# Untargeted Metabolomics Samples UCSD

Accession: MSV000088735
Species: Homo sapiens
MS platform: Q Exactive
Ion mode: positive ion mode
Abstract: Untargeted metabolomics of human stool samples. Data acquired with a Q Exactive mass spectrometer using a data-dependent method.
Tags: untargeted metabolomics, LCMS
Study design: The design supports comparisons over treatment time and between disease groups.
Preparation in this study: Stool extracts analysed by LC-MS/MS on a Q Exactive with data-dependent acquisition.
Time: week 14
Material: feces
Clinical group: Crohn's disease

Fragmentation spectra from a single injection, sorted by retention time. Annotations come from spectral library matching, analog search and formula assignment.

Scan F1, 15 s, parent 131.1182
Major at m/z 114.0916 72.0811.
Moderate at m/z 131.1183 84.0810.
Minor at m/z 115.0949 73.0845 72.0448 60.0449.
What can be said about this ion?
N-acetylputrescine, C6H14N2O, [M+H]+, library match (level 2). SMILES C(C)(=O)NCCCCN.
Fragment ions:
- m/z 60.0449 C2H6NO+ loss of C4H9N
- m/z 72.0448 C3H6NO+ loss of C3H9N
- m/z 72.0811 C4H10N+ (piece *CCCCN)
- m/z 84.0810 C5H10N+ loss of CH5NO
- m/z 114.0916 C6H12NO+ loss of NH3
- m/z 131.1183 C6H15N2O+ (precursor)

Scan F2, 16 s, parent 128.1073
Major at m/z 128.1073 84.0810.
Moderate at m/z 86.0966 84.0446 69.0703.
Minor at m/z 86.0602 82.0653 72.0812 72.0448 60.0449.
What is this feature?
Composition C7H14NO+; not identified further. Possibly formed in the source. Estimated probability 1.00.
Fragment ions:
- m/z 60.0449 C2H6NO+ loss of C5H8
- m/z 69.0703 C5H9+ loss of C2H5NO
- m/z 72.0448 C3H6NO+ loss of C4H8
- m/z 72.0812 C4H10N+ loss of C3H4O
- m/z 82.0653 C5H8N+ loss of C2H6O
- m/z 84.0446 C4H6NO+ loss of C3H8
- m/z 84.0810 C5H10N+ loss of C2H4O
- m/z 86.0602 C4H8NO+ loss of C3H6
- m/z 86.0966 C5H12N+ loss of C2H2O
- m/z 128.1073 C7H14NO+ (precursor)

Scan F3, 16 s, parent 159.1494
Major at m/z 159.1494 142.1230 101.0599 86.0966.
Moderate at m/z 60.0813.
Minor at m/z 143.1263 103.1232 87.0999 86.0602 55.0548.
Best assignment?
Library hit: C3:0 Cadaverine; C8H18N2O; [M+H]+; CCC(=O)NCCCCCN.
Fragment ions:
- m/z 55.0548 C4H7+
- m/z 60.0813 C3H10N+ loss of C5H9NO
- m/z 86.0602 C4H8NO+ (piece *CNC(=O)CC)
- m/z 86.0966 C5H12N+ (piece *CCCCCN)
- m/z 103.1232 C5H15N2+ (piece *NCCCCCN)
- m/z 142.1230 C8H16NO+ loss of NH3
- m/z 159.1494 C8H19N2O+ (precursor)

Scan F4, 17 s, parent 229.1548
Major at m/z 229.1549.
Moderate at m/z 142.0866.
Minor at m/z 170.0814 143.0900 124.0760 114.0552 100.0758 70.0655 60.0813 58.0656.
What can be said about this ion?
Composition C11H21N2O3+; not identified further. Estimated probability 0.99.
Fragment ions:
- m/z 58.0656 C3H8N+
- m/z 60.0813 C3H10N+
- m/z 70.0655 C4H8N+
- m/z 100.0758 C5H10NO+
- m/z 114.0552 C5H8NO2+
- m/z 124.0760 C7H10NO+
- m/z 142.0866 C7H12NO2+ loss of C4H9NO
- m/z 170.0814 C8H12NO3+ loss of C3H9N
- m/z 229.1549 C11H21N2O3+ (precursor)

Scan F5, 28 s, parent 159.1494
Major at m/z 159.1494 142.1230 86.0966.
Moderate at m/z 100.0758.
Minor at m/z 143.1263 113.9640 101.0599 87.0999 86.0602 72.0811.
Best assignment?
Level 2: C3:0 Cadaverine | C8H18N2O | [M+H]+ | CCC(=O)NCCCCCN Ambiguous: putrescine-C4:0 (CCCC(=O)NCCCCN) fits too.
Fragment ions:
- m/z 72.0811 C4H10N+ loss of C4H9NO
- m/z 86.0602 C4H8NO+ loss of C4H11N
- m/z 86.0966 C5H12N+ loss of C3H7NO
- m/z 100.0758 C5H10NO+ loss of C3H9N
- m/z 142.1230 C8H16NO+ loss of NH3
- m/z 159.1494 C8H19N2O+ (precursor)

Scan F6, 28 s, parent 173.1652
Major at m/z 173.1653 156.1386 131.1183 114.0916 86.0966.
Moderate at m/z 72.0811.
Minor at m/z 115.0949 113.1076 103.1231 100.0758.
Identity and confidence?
Composition C9H21N2O+; not identified further. Estimated probability 1.00.
Fragment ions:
- m/z 72.0811 C4H10N+
- m/z 86.0966 C5H12N+ loss of C4H9NO
- m/z 100.0758 C5H10NO+ loss of C4H11N
- m/z 103.1231 C5H15N2+ loss of C4H6O
- m/z 113.1076 C6H13N2+ loss of C3H8O
- m/z 114.0916 C6H12NO+ loss of C3H9N
- m/z 131.1183 C6H15N2O+ loss of C3H6
- m/z 156.1386 C9H18NO+ loss of NH3
- m/z 173.1653 C9H21N2O+ (precursor)

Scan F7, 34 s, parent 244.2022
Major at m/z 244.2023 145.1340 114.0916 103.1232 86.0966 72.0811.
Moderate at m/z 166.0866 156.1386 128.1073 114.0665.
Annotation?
Ion C12H26N3O2+, likely [M+H]+ of C12H25N3O2; structure open. Estimated probability 0.93.
Fragment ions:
- m/z 72.0811 C4H10N+
- m/z 86.0966 C5H12N+
- m/z 103.1232 C5H15N2+
- m/z 114.0665 C4H8N3O+
- m/z 114.0916 C6H12NO+
- m/z 128.1073 C7H14NO+
- m/z 145.1340 C7H17N2O+ loss of C5H9NO
- m/z 156.1386 C9H18NO+ loss of C3H8N2O
- m/z 244.2023 C12H26N3O2+ (precursor)
Possible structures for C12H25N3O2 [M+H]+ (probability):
- 21% CC(=O)NC(C(=O)NCCCCCN)C(C)C (in silico)
- 79% none of these

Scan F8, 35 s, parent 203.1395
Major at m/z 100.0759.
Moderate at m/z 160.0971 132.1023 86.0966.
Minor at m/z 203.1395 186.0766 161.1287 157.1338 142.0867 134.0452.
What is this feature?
Ion C9H19N2O3+, likely [M+H]+ of C9H18N2O3; structure open. Estimated probability 0.95.
Fragment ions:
- m/z 86.0966 C5H12N+
- m/z 100.0759 C5H10NO+
- m/z 132.1023 C6H14NO2+ loss of C3H5NO
- m/z 142.0867 C7H12NO2+ loss of C2H7NO
- m/z 157.1338 C8H17N2O+ loss of CH2O2
- m/z 160.0971 C7H14NO3+ loss of C2H5N
- m/z 161.1287 C7H17N2O2+ loss of C2H2O
- m/z 203.1395 C9H19N2O3+ (precursor)
Possible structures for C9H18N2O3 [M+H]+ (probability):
- 11% Ala-Leu, CC(C)CC(NC(=O)C(C)N)C(=O)O
- 8% Ala-Ile, CCC(C)C(NC(=O)C(C)N)C(=O)O
- 81% none of these

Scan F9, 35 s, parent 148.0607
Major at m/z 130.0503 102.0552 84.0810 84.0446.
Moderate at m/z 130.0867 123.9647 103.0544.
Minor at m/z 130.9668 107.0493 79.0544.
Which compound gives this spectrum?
Best structure, with high confidence: glutamic acid, NC(CCC(=O)O)C(=O)O (C5H9NO4, [M+H]+). Likely class: Carboxylic acids and derivatives. Estimated probability 0.96.
Fragment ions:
- m/z 84.0446 C4H6NO+ loss of CH2O2 + H2O
- m/z 102.0552 C4H8NO2+ loss of CH2O2
- m/z 130.0503 C5H8NO3+ loss of H2O
Possible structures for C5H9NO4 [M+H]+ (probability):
- 96% glutamic acid, NC(CCC(=O)O)C(=O)O
- 4% none of these

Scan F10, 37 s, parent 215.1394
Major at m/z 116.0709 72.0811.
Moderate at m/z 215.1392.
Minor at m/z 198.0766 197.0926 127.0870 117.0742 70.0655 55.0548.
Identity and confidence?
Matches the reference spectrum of Valylproline. Formula C10H18N2O3, ion [M+H]+, structure CC(C)C(N)C(=O)N1CCCC1C(=O)O.
Fragment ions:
- m/z 55.0548 C4H7+
- m/z 70.0655 C4H8N+ pyrrolinium (proline/pyrrolidine immonium)
- m/z 72.0811 C4H10N+ valine immonium
- m/z 116.0709 C5H10NO2+ (piece *N1CCCC1C(=O)O)
- m/z 215.1392 C10H19N2O3+ (precursor)

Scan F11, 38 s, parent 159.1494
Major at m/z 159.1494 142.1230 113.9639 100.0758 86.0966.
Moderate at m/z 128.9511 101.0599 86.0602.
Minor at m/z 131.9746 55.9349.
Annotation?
Ion C8H19N2O+, likely [M+H]+ of C8H18N2O; structure open. Estimated probability 0.93.
Fragment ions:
- m/z 86.0602 C4H8NO+ loss of C4H11N
- m/z 86.0966 C5H12N+ loss of C3H7NO
- m/z 100.0758 C5H10NO+ loss of C3H9N
- m/z 142.1230 C8H16NO+ loss of NH3
- m/z 159.1494 C8H19N2O+ (precursor)
Possible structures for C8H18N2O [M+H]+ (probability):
- 30% C3:0 Cadaverine, CCC(=O)NCCCCCN
- 70% none of these

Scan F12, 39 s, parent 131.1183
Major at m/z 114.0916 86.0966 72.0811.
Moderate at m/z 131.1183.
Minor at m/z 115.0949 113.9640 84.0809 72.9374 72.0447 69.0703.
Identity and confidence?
Composition C6H15N2O+; not identified further. Possibly formed in the source. Estimated probability 1.00.
Fragment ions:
- m/z 72.0447 C3H6NO+ loss of C3H9N
- m/z 72.0811 C4H10N+ loss of C2H5NO
- m/z 86.0966 C5H12N+ loss of CH3NO
- m/z 114.0916 C6H12NO+ loss of NH3
- m/z 131.1183 C6H15N2O+ (precursor)

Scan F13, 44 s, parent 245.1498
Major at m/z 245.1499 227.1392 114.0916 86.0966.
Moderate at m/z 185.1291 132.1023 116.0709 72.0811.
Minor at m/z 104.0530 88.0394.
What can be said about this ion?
Ion C11H21N2O4+, likely [M+H]+ of C11H20N2O4; structure open. Estimated probability 0.93.
Fragment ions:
- m/z 72.0811 C4H10N+
- m/z 86.0966 C5H12N+
- m/z 88.0394 C3H6NO2+
- m/z 114.0916 C6H12NO+
- m/z 116.0709 C5H10NO2+
- m/z 132.1023 C6H14NO2+
- m/z 185.1291 C9H17N2O2+ loss of C2H4O2
- m/z 227.1392 C11H19N2O3+ loss of H2O
- m/z 245.1499 C11H21N2O4+ (precursor)

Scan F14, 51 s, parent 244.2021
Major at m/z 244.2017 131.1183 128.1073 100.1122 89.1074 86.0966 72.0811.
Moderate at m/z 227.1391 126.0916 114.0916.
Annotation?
Ion C12H26N3O2+, likely [M+H]+ of C12H25N3O2; structure open. Estimated probability 0.96.
Fragment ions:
- m/z 72.0811 C4H10N+
- m/z 86.0966 C5H12N+
- m/z 89.1074 C4H13N2+
- m/z 100.1122 C6H14N+
- m/z 114.0916 C6H12NO+
- m/z 126.0916 C7H12NO+
- m/z 128.1073 C7H14NO+
- m/z 131.1183 C6H15N2O+
- m/z 244.2017 C12H26N3O2+ (precursor)
Possible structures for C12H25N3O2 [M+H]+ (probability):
- 9% CC(=O)NC(CC(C)C)C(=O)NCCCCN (in silico)
- 5% CCC(C)C(NC(C)=O)C(=O)NCCCCN (in silico)
- 86% none of these

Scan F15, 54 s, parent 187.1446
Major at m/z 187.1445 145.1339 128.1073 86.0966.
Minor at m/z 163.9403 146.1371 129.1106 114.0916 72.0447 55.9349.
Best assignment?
Level 2: N-(5-acetamidopentyl)acetamide | C9H18N2O2 | [M+H]+ | CC(=O)NCCCCCNC(C)=O.
Fragment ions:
- m/z 72.0447 C3H6NO+
- m/z 86.0966 C5H12N+
- m/z 114.0916 C6H12NO+ (piece *CCCCNC(C)=O)
- m/z 128.1073 C7H14NO+ (piece *CCCCCNC(C)=O)
- m/z 145.1339 C7H17N2O+ loss of C2H2O
- m/z 187.1445 C9H19N2O2+ (precursor)

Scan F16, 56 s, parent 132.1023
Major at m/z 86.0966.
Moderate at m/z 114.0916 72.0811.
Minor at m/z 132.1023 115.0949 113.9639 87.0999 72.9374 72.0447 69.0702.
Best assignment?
Ion C6H14NO2+, likely [M+H]+ of C6H13NO2; structure open. Estimated probability 0.97.
Fragment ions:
- m/z 72.0811 C4H10N+ loss of C2H4O2
- m/z 86.0966 C5H12N+ loss of CH2O2
- m/z 114.0916 C6H12NO+ loss of H2O
- m/z 132.1023 C6H14NO2+ (precursor)
Possible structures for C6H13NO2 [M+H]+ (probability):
- 49% Leucine, CC(C)CC(N)C(=O)O
- 10% Isoleucine, CCC(C)C(N)C(=O)O
- 41% none of these

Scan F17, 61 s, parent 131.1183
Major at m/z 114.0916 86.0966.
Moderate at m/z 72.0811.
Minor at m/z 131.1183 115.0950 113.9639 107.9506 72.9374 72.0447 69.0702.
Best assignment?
Composition C6H15N2O+; not identified further. Estimated probability 1.00.
Fragment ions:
- m/z 72.0447 C3H6NO+ loss of C3H9N
- m/z 72.0811 C4H10N+ loss of C2H5NO
- m/z 86.0966 C5H12N+ loss of CH3NO
- m/z 114.0916 C6H12NO+ loss of NH3
- m/z 131.1183 C6H15N2O+ (precursor)
Possible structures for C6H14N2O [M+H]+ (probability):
- 18% N-acetylputrescine, CC(=O)NCCCCN
- 4% N-(5-aminopentyl)formamide, NCCCCCNC=O
- 78% none of these

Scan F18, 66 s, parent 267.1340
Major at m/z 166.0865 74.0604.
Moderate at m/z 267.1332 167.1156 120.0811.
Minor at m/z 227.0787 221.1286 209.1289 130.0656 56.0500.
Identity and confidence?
Tentative: H-Thr-Phe-OH (C13H18N2O4, [M+H]+), CC(O)C(N)C(=O)NC(Cc1ccccc1)C(=O)O, or a close isomer.
Fragment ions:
- m/z 56.0500 C3H6N+
- m/z 74.0604 C3H8NO+
- m/z 120.0811 C8H10N+
- m/z 166.0865 C9H12NO2+
- m/z 221.1286 C12H17N2O2+ loss of CH2O2
- m/z 267.1332 C13H19N2O4+ (precursor)

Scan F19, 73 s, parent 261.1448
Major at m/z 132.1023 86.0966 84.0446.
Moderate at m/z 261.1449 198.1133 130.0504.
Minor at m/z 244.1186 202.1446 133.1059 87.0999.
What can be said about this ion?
[M+H]+, C11H20N2O5, CC(C)CC(NC(=O)CCC(N)C(=O)O)C(=O)O, gamma-Glutamylleucine [level 2] No standard was run, so an isomer is possible.
Fragment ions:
- m/z 84.0446 C4H6NO+
- m/z 86.0966 C5H12N+
- m/z 130.0504 C5H8NO3+
- m/z 132.1023 C6H14NO2+
- m/z 198.1133 C10H16NO3+ loss of CH5NO2
- m/z 244.1186 C11H18NO5+ loss of NH3
- m/z 261.1449 C11H21N2O5+ (precursor)

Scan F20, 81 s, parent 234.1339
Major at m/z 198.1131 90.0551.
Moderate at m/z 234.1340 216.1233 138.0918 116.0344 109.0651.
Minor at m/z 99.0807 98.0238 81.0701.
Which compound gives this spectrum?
Ion C10H20NO5+, likely [M+H]+ of C10H19NO5; structure open. Estimated probability 0.99.
Fragment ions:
- m/z 81.0701 C6H9+
- m/z 90.0551 C3H8NO2+
- m/z 98.0238 C4H4NO2+
- m/z 99.0807 C6H11O+
- m/z 109.0651 C7H9O+
- m/z 116.0344 C4H6NO3+
- m/z 138.0918 C8H12NO+ loss of C2H8O4
- m/z 198.1131 C10H16NO3+ loss of 2 H2O
- m/z 216.1233 C10H18NO4+ loss of H2O
- m/z 234.1340 C10H20NO5+ (precursor)
Possible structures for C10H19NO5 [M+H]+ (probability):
- 20% CC(O)C(C)(C)C(O)C(=O)NCCC(=O)O
- 10% CCC(C)(CO)C(O)C(=O)NCCC(=O)O (in silico)
- 3% CC(C)(CCO)C(O)C(=O)NCCC(=O)O
- 67% none of these

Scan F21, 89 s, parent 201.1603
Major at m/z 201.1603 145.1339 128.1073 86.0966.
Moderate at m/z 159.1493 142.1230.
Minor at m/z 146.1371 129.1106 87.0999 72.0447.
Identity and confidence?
Level 2: C10H20N2O2 | [M+H]+ | CCC(=O)NCCCCCNC(C)=O.
Fragment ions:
- m/z 72.0447 C3H6NO+
- m/z 86.0966 C5H12N+
- m/z 128.1073 C7H14NO+ loss of C3H7NO
- m/z 142.1230 C8H16NO+ (piece *CCCCCNC(=O)CC)
- m/z 145.1339 C7H17N2O+ (piece *NCCCCCNC(C)=O)
- m/z 159.1493 C8H19N2O+ loss of C2H2O
- m/z 201.1603 C10H21N2O2+ (precursor)

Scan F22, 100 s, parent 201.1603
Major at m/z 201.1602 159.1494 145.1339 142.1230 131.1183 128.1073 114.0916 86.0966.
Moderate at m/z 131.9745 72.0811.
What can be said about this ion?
Ion C10H21N2O2+, likely [M+H]+ of C10H20N2O2; structure open. Estimated probability 0.98.
Fragment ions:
- m/z 72.0811 C4H10N+
- m/z 86.0966 C5H12N+
- m/z 114.0916 C6H12NO+ loss of C4H9NO
- m/z 128.1073 C7H14NO+ loss of C3H7NO
- m/z 131.1183 C6H15N2O+ loss of C4H6O
- m/z 142.1230 C8H16NO+ loss of C2H5NO
- m/z 145.1339 C7H17N2O+ loss of C3H4O
- m/z 159.1494 C8H19N2O+ loss of C2H2O
- m/z 201.1602 C10H21N2O2+ (precursor)

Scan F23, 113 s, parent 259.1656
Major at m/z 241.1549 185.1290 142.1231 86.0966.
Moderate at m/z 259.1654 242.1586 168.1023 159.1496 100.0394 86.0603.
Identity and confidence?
Composition C12H23N2O4+; not identified further. Estimated probability 1.00.
Fragment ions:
- m/z 86.0603 C4H8NO+
- m/z 86.0966 C5H12N+
- m/z 100.0394 C4H6NO2+
- m/z 142.1231 C8H16NO+
- m/z 159.1496 C8H19N2O+
- m/z 168.1023 C9H14NO2+ loss of C3H9NO2
- m/z 185.1290 C9H17N2O2+ loss of C3H6O2
- m/z 241.1549 C12H21N2O3+ loss of H2O
- m/z 259.1654 C12H23N2O4+ (precursor)

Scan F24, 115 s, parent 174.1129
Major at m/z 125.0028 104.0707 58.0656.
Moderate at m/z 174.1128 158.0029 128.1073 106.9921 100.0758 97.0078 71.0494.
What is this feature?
Ion C8H16NO3+, likely [M+H]+ of C8H15NO3; structure open. Estimated probability 0.97.
Fragment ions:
- m/z 58.0656 C3H8N+
- m/z 71.0494 C4H7O+
- m/z 100.0758 C5H10NO+ loss of C3H6O2
- m/z 104.0707 C4H10NO2+ loss of C4H6O
- m/z 128.1073 C7H14NO+ loss of CH2O2
- m/z 174.1128 C8H16NO3+ (precursor)

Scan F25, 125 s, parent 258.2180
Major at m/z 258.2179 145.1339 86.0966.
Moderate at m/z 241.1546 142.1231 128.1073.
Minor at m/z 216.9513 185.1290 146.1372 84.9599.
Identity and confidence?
Ion C13H28N3O2+, likely [M+H]+ of C13H27N3O2; structure open. Estimated probability 0.94.
Fragment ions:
- m/z 86.0966 C5H12N+
- m/z 128.1073 C7H14NO+
- m/z 142.1231 C8H16NO+
- m/z 145.1339 C7H17N2O+
- m/z 185.1290 C9H17N2O2+ loss of C4H11N
- m/z 258.2179 C13H28N3O2+ (precursor)
Possible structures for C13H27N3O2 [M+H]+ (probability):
- 14% CCC(C)C(N)C(=O)NCCCCCNC(C)=O (in silico)
- 86% none of these

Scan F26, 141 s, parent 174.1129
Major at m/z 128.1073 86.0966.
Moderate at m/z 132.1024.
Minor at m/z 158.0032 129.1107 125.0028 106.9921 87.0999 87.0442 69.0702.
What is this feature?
Neutral formula C8H15NO3 ([M+H]+); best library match N-acetyl-l-leucine, SMILES CC(=O)NC(CC(C)C)C(=O)O. Ambiguous: N-Acetyl-D-allo-isoleucine (CCC(C)C(NC(C)=O)C(=O)O) fits too.
Fragment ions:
- m/z 86.0966 C5H12N+ loss of C3H4O3
- m/z 128.1073 C7H14NO+ loss of CH2O2
- m/z 132.1024 C6H14NO2+ loss of C2H2O

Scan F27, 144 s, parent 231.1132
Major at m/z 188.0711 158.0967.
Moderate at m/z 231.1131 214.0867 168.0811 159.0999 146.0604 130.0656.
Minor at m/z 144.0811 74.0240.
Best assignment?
Putatively Tetrahydroharman-3-carboxylic acid (C13H14N2O2, [M+H]+): c12ccccc1[nH]c1c2CC(C(=O)O)NC1C.
Fragment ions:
- m/z 74.0240 C2H4NO2+
- m/z 130.0656 C9H8N+ indolylmethyl (quinolinium)
- m/z 144.0811 C10H10N+ loss of C3H5NO2
- m/z 146.0604 C9H8NO+ loss of C4H7NO
- m/z 158.0967 C11H12N+ loss of C2H3NO2
- m/z 168.0811 C12H10N+ loss of CH5NO2
- m/z 188.0711 C11H10NO2+ loss of C2H5N
- m/z 214.0867 C13H12NO2+ loss of NH3
- m/z 231.1131 C13H15N2O2+ (precursor)

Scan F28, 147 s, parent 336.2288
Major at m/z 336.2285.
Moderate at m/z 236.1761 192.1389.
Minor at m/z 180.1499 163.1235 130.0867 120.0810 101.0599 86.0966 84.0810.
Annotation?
Best formula C18H29N3O3 as [M+H]+; not identified further.
Fragment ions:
- m/z 84.0810 C5H10N+
- m/z 86.0966 C5H12N+
- m/z 101.0599 C5H9O2+
- m/z 120.0810 C8H10N+
- m/z 130.0867 C6H12NO2+
- m/z 163.1235 C10H15N2+
- m/z 180.1499 C10H18N3+
- m/z 192.1389 C12H18NO+
- m/z 236.1761 C13H22N3O+
- m/z 336.2285 C18H30N3O3+ (precursor)

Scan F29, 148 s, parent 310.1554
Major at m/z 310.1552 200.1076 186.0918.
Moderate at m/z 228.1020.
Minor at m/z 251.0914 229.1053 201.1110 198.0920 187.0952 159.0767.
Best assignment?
Ion C18H20N3O2+, likely [M+H]+ of C18H19N3O2; structure open. Likely class: Indoles and derivatives. Estimated probability 0.92.
Fragment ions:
- m/z 186.0918 C12H12NO+
- m/z 200.1076 C13H14NO+
- m/z 228.1020 C14H14NO2+ loss of C4H6N2
- m/z 310.1552 C18H20N3O2+ (precursor)
Possible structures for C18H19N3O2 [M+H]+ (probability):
- 27% Cc1nccn1CC1CCc2c(c3cccc(O)c3n2C)C1=O
- 13% Cc1nccn1CC1CCc2c(c3ccc(O)cc3n2C)C1=O
- 10% Cc1nccn1CC1CCc2c(c3cc(O)ccc3n2C)C1=O
- 50% none of these

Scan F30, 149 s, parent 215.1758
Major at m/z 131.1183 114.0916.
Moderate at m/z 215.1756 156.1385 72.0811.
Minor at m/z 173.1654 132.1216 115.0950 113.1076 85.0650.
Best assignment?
Ion C11H23N2O2+, likely [M+H]+ of C11H22N2O2; structure open. Estimated probability 0.95.
Fragment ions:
- m/z 72.0811 C4H10N+
- m/z 85.0650 C5H9O+
- m/z 113.1076 C6H13N2+
- m/z 114.0916 C6H12NO+
- m/z 131.1183 C6H15N2O+ loss of C5H8O
- m/z 156.1385 C9H18NO+ loss of C2H5NO
- m/z 173.1654 C9H21N2O+ loss of C2H2O
- m/z 215.1756 C11H23N2O2+ (precursor)

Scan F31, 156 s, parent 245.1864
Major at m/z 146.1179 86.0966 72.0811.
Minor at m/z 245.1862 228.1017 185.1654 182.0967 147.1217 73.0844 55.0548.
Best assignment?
Ion C12H25N2O3+, likely [M+H]+ of C12H24N2O3; structure open. Estimated probability 0.99.
Fragment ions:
- m/z 55.0548 C4H7+
- m/z 72.0811 C4H10N+
- m/z 86.0966 C5H12N+
- m/z 146.1179 C7H16NO2+ loss of C5H9NO
- m/z 245.1862 C12H25N2O3+ (precursor)

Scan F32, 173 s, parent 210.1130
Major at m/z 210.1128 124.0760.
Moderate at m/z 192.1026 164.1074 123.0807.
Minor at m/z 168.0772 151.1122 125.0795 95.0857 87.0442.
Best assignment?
Ion C11H16NO3+, likely [M+H]+ of C11H15NO3; structure open. Estimated probability 0.75.
Fragment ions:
- m/z 87.0442 C4H7O2+
- m/z 95.0857 C7H11+
- m/z 123.0807 C8H11O+ loss of C3H5NO2
- m/z 124.0760 C7H10NO+ loss of C4H6O2
- m/z 151.1122 C10H15O+ loss of CHNO2
- m/z 164.1074 C10H14NO+ loss of CH2O2
- m/z 192.1026 C11H14NO2+ loss of H2O
- m/z 210.1128 C11H16NO3+ (precursor)

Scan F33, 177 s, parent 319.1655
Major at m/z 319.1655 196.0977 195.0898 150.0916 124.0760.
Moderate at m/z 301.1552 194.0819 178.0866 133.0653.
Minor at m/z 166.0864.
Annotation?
Composition C17H23N2O4+; not identified further. Estimated probability 0.98.
Fragment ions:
- m/z 124.0760 C7H10NO+
- m/z 133.0653 C9H9O+
- m/z 150.0916 C9H12NO+
- m/z 166.0864 C9H12NO2+
- m/z 178.0866 C10H12NO2+
- m/z 194.0819 C10H12NO3+
- m/z 195.0898 C10H13NO3+•
- m/z 196.0977 C10H14NO3+
- m/z 301.1552 C17H21N2O3+ loss of H2O
- m/z 319.1655 C17H23N2O4+ (precursor)

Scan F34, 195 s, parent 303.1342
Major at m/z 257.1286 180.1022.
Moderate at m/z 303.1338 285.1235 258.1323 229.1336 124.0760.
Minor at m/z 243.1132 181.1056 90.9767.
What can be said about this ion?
Composition C16H19N2O4+; not identified further. Estimated probability 0.99.
Fragment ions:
- m/z 124.0760 C7H10NO+
- m/z 180.1022 C10H14NO2+
- m/z 229.1336 C14H17N2O+ loss of C2H2O3
- m/z 243.1132 C14H15N2O2+ loss of C2H4O2
- m/z 257.1286 C15H17N2O2+ loss of CH2O2
- m/z 285.1235 C16H17N2O3+ loss of H2O
- m/z 303.1338 C16H19N2O4+ (precursor)

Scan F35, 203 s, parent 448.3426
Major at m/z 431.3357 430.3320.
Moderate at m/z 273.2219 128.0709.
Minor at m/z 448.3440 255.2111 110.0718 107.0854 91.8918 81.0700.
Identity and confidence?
Composition C27H46NO4+; not identified further. Estimated probability 1.00.
Fragment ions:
- m/z 81.0700 C6H9+
- m/z 107.0854 C8H11+
- m/z 128.0709 C6H10NO2+
- m/z 255.2111 C19H27+
- m/z 273.2219 C19H29O+
- m/z 430.3320 C27H44NO3+ loss of H2O
- m/z 448.3440 C27H46NO4+ (precursor)

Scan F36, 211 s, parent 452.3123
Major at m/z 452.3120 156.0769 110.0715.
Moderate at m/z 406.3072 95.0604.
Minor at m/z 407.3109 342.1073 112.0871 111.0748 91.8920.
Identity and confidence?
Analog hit: FA 18:2 amide of histidine | [M+H]+ | delta +34.0055 | +H2O2. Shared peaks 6, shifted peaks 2. So [M+H]+ of C24H41N3O5. Reads as two hydroxyls across a double bond. Treat the relationship as a lead only.
Fragment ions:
- m/z 95.0604 C5H7N2+
- m/z 110.0715 C5H8N3+
- m/z 112.0871 C5H10N3+
- m/z 156.0769 C6H10N3O2+
- m/z 406.3072 C23H40N3O3+ loss of CH2O2
- m/z 452.3120 C24H42N3O5+ (precursor)

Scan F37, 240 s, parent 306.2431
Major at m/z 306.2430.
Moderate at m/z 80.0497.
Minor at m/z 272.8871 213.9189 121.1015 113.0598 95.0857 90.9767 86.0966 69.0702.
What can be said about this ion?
Composition C19H32NO2+; not identified further. Estimated probability 0.96.
Fragment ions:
- m/z 69.0702 C5H9+
- m/z 80.0497 C5H6N+
- m/z 86.0966 C5H12N+
- m/z 95.0857 C7H11+
- m/z 113.0598 C6H9O2+
- m/z 121.1015 C9H13+
- m/z 306.2430 C19H32NO2+ (precursor)

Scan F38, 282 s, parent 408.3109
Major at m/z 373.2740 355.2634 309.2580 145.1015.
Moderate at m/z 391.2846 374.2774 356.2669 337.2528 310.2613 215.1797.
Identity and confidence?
Tentative: 12-Ketolithocholic acid (C24H38O4, [M+NH4]+), CC(CCC(=O)O)C1CCC2C3CCC4CC(O)CCC4(C)C3CC(=O)C12C, or a close isomer.
Fragment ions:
- m/z 145.1015 C11H13+
- m/z 215.1797 C16H23+
- m/z 309.2580 C23H33+ loss of CH9NO4
- m/z 337.2528 C24H33O+ loss of H9NO3
- m/z 355.2634 C24H35O2+ loss of 2 H2O + NH3
- m/z 373.2740 C24H37O3+ loss of H2O + NH3
- m/z 391.2846 C24H39O4+ loss of NH3
